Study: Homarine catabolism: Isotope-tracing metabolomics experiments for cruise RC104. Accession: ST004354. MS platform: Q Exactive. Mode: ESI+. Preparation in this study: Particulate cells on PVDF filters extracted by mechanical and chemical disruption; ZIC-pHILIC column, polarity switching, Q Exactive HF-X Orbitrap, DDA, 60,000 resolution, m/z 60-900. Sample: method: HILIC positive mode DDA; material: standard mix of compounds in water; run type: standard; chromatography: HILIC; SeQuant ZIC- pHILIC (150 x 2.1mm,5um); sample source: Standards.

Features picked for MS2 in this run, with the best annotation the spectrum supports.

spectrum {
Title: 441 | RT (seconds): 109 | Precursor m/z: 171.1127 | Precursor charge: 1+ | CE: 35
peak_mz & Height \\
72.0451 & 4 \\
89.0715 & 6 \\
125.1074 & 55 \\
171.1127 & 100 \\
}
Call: Fragment formulas: 125.1074 C7H13N2+, 89.0715 C3H9N2O+, 72.0451 C3H6NO+. Ion formula C8H15N2O2+; adduct and structure open. Class: Carboxylic acids and derivatives. Confidence 1.00.

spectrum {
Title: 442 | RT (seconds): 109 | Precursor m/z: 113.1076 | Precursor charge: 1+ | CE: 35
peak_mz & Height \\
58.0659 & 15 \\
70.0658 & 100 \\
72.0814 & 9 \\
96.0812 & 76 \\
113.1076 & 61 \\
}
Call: Likely formula C6H12N2 ([M+H]+, ion C6H13N2+). Confidence 0.96.

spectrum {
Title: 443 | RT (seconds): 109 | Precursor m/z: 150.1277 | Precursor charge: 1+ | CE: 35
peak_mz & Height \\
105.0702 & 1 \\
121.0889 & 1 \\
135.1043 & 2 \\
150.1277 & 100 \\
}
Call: Ion formula C10H16N+; adduct and structure open. Confidence 0.98.
